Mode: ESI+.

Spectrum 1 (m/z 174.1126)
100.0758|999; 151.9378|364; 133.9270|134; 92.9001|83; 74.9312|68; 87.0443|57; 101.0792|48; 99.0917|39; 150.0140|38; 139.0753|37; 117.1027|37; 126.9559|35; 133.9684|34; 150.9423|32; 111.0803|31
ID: C8H16NO3+; most likely C8H15NO3 as [M+H]+. No structure assigned. Confidence 0.90. Elutes at 53 s.
Peaks: 87.0443 C4H7O2+ | 100.0758 C5H10NO+

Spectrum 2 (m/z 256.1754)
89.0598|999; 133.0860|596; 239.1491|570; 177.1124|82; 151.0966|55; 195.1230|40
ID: pentaethylene glycol, OCCOCCOCCOCCOCCO; C10H22O6, [M+NH4]+. No standard was run. Confidence 0.91. Elutes at 57 s.
Peaks: 89.0598 C4H9O2+ (*CCOCCO) | 133.0860 C6H13O3+ (*CCOCCOCCO) | 151.0966 C6H15O4+ (*OCCOCCOCCO) | 177.1124 C8H17O4+ (*CCOCCOCCOCCO) | 239.1491 C10H23O6+
Ranked candidates for C10H22O6 [M+NH4]+: 0.91 pentaethylene glycol, OCCOCCOCCOCCOCCO | 0.09 other

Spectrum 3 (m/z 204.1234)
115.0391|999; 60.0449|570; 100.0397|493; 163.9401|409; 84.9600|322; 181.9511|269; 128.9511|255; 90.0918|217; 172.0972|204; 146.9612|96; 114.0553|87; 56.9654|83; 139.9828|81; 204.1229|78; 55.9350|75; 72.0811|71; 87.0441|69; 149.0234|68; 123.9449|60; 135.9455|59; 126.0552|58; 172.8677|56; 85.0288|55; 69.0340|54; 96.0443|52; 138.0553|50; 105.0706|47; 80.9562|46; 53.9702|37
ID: Composition C9H18NO4+; not identified further. Confidence 0.95. Elutes at 74 s.
Peaks: 60.0449 C2H6NO+ | 69.0340 C4H5O+ | 72.0811 C4H10N+ | 85.0288 C4H5O2+ | 87.0441 C4H7O2+ | 90.0918 C4H12NO+ | 96.0443 C5H6NO+ | 100.0397 C4H6NO2+ | 105.0706 C8H9+ | 114.0553 C5H8NO2+ | 115.0391 C5H7O3+ | 126.0552 C6H8NO2+ | 138.0553 C7H8NO2+ | 172.0972 C8H14NO3+ | 204.1229 C9H18NO4+ (precursor)

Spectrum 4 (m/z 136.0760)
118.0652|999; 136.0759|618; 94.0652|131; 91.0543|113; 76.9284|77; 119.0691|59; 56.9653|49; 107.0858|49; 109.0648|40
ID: Composition C8H10NO+; not identified further. Confidence 1.00. Elutes at 76 s.
Peaks: 91.0543 C7H7+ | 94.0652 C6H8N+ | 109.0648 C7H9O+ | 118.0652 C8H8N+ | 136.0759 C8H10NO+ (precursor)

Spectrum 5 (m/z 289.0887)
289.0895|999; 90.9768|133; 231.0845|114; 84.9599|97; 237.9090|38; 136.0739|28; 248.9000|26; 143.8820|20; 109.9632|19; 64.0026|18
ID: Unknown. Elutes at 63 s.

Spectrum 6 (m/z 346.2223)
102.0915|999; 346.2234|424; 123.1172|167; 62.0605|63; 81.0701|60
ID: C17H32NO6+; most likely C17H31NO6 as [M+H]+. No structure assigned. Confidence 0.99. Elutes at 66 s.
Peaks: 62.0605 C2H8NO+ | 81.0701 C6H9+ | 102.0915 C5H12NO+ | 123.1172 C9H15+ | 346.2234 C17H32NO6+ (precursor)
Ranked candidates for C17H31NO6 [M+H]+: 0.16 CC1(C)CC(OC(=O)CCC(=O)OCCO)CC(C)(C)N1CCO (in silico) | 0.05 CC1(C)CC(OCCOC(=O)CCC(=O)O)CC(C)(C)N1CCO (in silico) | 0.79 other

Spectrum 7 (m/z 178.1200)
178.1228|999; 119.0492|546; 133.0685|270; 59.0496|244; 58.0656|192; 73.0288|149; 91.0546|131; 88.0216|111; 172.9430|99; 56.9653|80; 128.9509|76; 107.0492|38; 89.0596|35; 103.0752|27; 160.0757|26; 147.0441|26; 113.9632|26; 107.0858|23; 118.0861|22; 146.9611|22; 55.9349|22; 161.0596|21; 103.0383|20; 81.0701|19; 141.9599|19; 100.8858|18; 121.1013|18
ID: C11H16NO+; most likely C11H15NO as [M+H]+. No structure assigned. Confidence 0.90. Elutes at 78 s.
Peaks: 58.0656 C3H8N+ | 59.0496 C3H7O+ | 91.0546 C7H7+ | 107.0492 C7H7O+ | 107.0858 C8H11+ | 119.0492 C8H7O+ | 178.1228 C11H16NO+ (precursor)

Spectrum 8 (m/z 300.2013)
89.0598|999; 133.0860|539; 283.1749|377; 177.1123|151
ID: Hexaethylene glycol, OCCOCCOCCOCCOCCOCCO; C12H26O7, [M+NH4]+. No standard was run. Confidence 0.95. Elutes at 85 s.
Peaks: 89.0598 C4H9O2+ (*CCOCCO) | 133.0860 C6H13O3+ (*CCOCCOCCO) | 283.1749 C12H27O7+
Ranked candidates for C12H26O7 [M+NH4]+: 0.95 Hexaethylene glycol, OCCOCCOCCOCCOCCOCCO | 0.05 other

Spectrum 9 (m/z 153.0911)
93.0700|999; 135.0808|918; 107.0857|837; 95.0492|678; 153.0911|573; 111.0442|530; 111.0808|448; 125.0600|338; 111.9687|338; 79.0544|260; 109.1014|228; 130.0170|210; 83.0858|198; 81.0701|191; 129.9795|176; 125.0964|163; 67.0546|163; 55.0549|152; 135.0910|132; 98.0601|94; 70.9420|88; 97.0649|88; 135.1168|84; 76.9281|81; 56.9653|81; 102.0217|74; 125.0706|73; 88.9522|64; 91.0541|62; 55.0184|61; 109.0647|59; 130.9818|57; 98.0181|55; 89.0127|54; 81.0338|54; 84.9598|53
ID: Composition C9H13O2+; not identified further. Confidence 1.00. Elutes at 86 s.
Peaks: 55.0184 C3H3O+ | 55.0549 C4H7+ | 67.0546 C5H7+ | 79.0544 C6H7+ | 81.0338 C5H5O+ | 81.0701 C6H9+ | 83.0858 C6H11+ | 91.0541 C7H7+ | 93.0700 C7H9+ | 95.0492 C6H7O+ | 97.0649 C6H9O+ | 107.0857 C8H11+ | 109.0647 C7H9O+ | 109.1014 C8H13+ | 111.0442 C6H7O2+ | 111.0808 C7H11O+ | 125.0600 C7H9O2+ | 125.0964 C8H13O+ | 135.0808 C9H11O+ | 153.0911 C9H13O2+ (precursor)

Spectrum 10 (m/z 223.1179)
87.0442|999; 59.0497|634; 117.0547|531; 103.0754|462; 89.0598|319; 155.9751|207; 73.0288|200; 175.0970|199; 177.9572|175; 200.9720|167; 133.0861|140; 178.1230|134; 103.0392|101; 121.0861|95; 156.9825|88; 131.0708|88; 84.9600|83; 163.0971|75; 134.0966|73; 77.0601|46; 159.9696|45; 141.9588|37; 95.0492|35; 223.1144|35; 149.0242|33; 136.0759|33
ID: C9H19O6+; most likely C9H18O6 as [M+H]+. No structure assigned. Confidence 0.98. Elutes at 81 s.
Peaks: 59.0497 C3H7O+ | 73.0288 C3H5O2+ | 77.0601 C3H9O2+ | 87.0442 C4H7O2+ | 89.0598 C4H9O2+ | 103.0392 C4H7O3+ | 103.0754 C5H11O2+ | 117.0547 C5H9O3+ | 121.0861 C5H13O3+ | 131.0708 C6H11O3+ | 133.0861 C6H13O3+ | 163.0971 C7H15O4+ | 175.0970 C8H15O4+

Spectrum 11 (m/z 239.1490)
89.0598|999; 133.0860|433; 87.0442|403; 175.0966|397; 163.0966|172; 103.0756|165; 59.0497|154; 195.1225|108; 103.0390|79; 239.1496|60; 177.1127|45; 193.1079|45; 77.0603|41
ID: C10H23O6+; most likely C10H22O6 as [M+H]+. No structure assigned. Confidence 0.99. Elutes at 70 s.
Peaks: 59.0497 C3H7O+ | 77.0603 C3H9O2+ | 87.0442 C4H7O2+ | 89.0598 C4H9O2+ | 103.0390 C4H7O3+ | 103.0756 C5H11O2+ | 133.0860 C6H13O3+ | 163.0966 C7H15O4+ | 175.0966 C8H15O4+ | 177.1127 C8H17O4+ | 193.1079 C8H17O5+ | 195.1225 C8H19O5+ | 239.1496 C10H23O6+ (precursor)
Ranked candidates for C10H22O6 [M+H]+: 0.30 pentaethylene glycol, OCCOCCOCCOCCOCCO | 0.12 2-[2-[2-(2,2-dimethoxyethoxy)ethoxy]ethoxy]ethanol, COC(COCCOCCOCCO)OC | 0.58 other

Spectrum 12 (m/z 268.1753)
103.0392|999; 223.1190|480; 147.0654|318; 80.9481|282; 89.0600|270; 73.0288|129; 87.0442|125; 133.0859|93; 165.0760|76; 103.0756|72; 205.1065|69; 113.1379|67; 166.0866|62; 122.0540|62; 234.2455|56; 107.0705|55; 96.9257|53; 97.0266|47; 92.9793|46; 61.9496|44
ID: C11H26NO6+; most likely C11H22O6 as [M+NH4]+. No structure assigned. Likely class: Carboxylic acids and derivatives. Confidence 0.94. Elutes at 64 s.
Peaks: 73.0288 C3H5O2+ | 87.0442 C4H7O2+ | 89.0600 C4H9O2+ | 103.0392 C4H7O3+ | 103.0756 C5H11O2+ | 107.0705 C4H11O3+ | 133.0859 C6H13O3+ | 147.0654 C6H11O4+ | 165.0760 C6H13O5+ | 166.0866 C9H12NO2+ | 205.1065 C9H17O5+ | 223.1190 C9H19O6+

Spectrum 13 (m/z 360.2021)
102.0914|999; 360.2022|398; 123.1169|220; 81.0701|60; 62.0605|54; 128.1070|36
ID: C17H30NO7+; most likely C17H29NO7 as [M+H]+. No structure assigned. Confidence 0.92. Elutes at 80 s.
Peaks: 62.0605 C2H8NO+ | 81.0701 C6H9+ | 102.0914 C5H12NO+ | 123.1169 C9H15+ | 360.2022 C17H30NO7+ (precursor)
Ranked candidates for C17H29NO7 [M+H]+: 0.13 CC1(C)CC(OC(=O)CC(CC(=O)O)C(=O)O)CC(C)(C)N1CCO (in silico) | 0.87 other

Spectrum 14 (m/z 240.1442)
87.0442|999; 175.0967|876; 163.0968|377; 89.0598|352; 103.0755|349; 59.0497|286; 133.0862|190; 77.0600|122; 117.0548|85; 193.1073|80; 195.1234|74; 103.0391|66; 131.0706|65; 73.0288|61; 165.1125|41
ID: C9H22NO6+; most likely C9H18O6 as [M+NH4]+. No structure assigned. Confidence 0.98. Elutes at 80 s.
Peaks: 59.0497 C3H7O+ | 73.0288 C3H5O2+ | 77.0600 C3H9O2+ | 87.0442 C4H7O2+ | 89.0598 C4H9O2+ | 103.0391 C4H7O3+ | 103.0755 C5H11O2+ | 117.0548 C5H9O3+ | 131.0706 C6H11O3+ | 133.0862 C6H13O3+ | 163.0968 C7H15O4+ | 165.1125 C7H17O4+ | 175.0967 C8H15O4+ | 193.1073 C8H17O5+ | 195.1234 C8H19O5+
Ranked candidates for C9H18O6 [M+NH4]+: 0.32 2-[2-[2-(2-hydroxyethoxy)ethoxy]ethoxy]ethyl formate, O=COCCOCCOCCOCCO | 0.68 other

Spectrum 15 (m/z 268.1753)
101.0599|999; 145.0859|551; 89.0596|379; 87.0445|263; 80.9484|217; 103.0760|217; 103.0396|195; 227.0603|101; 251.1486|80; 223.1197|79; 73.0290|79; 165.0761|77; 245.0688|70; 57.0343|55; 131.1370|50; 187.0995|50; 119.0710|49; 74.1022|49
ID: C11H26NO6+; most likely C11H22O6 as [M+NH4]+. No structure assigned. Confidence 0.99. Elutes at 86 s.
Peaks: 57.0343 C3H5O+ | 73.0290 C3H5O2+ | 87.0445 C4H7O2+ | 89.0596 C4H9O2+ | 101.0599 C5H9O2+ | 103.0396 C4H7O3+ | 103.0760 C5H11O2+ | 119.0710 C5H11O3+ | 145.0859 C7H13O3+ | 165.0761 C6H13O5+ | 251.1486 C11H23O6+

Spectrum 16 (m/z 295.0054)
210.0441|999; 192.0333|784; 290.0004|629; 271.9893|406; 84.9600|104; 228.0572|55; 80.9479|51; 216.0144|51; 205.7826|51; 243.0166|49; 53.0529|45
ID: Not annotated. Elutes at 75 s.

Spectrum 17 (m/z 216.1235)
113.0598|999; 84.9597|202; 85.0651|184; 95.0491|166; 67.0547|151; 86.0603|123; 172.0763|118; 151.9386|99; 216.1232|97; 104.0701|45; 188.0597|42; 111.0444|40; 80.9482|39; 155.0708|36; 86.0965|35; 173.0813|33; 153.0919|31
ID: C10H18NO4+; most likely C10H17NO4 as [M+H]+. No structure assigned. Confidence 0.95. Elutes at 66 s.
Peaks: 67.0547 C5H7+ | 85.0651 C5H9O+ | 86.0603 C4H8NO+ | 95.0491 C6H7O+ | 104.0701 C4H10NO2+ | 113.0598 C6H9O2+ | 216.1232 C10H18NO4+ (precursor)
Ranked candidates for C10H17NO4 [M+H]+: 0.48 Fuscoatramide, CC(=CC(=O)NCCCC(=O)O)CCO | 0.04 CC(=O)CCCC(=O)NCCCC(=O)O (in silico) | 0.48 other

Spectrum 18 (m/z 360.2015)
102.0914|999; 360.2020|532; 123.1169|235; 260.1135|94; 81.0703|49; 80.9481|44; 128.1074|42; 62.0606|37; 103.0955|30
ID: C17H30NO7+; most likely C17H29NO7 as [M+H]+. No structure assigned. Confidence 0.91. Elutes at 58 s.
Peaks: 81.0703 C6H9+ | 102.0914 C5H12NO+ | 123.1169 C9H15+ | 128.1074 C7H14NO+ | 260.1135 C11H18NO6+ | 360.2020 C17H30NO7+ (precursor)
Ranked candidates for C17H29NO7 [M+H]+: 0.13 CC1(C)CC(OC(=O)CC(CC(=O)O)C(=O)O)CC(C)(C)N1CCO (in silico) | 0.87 other

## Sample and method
Source given for the study: environmental samples
MS platform: Q Exactive
Preparation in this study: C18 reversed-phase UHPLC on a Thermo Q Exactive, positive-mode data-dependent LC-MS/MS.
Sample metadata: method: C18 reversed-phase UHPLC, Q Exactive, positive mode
Data set: EMP 500 Metabolomics
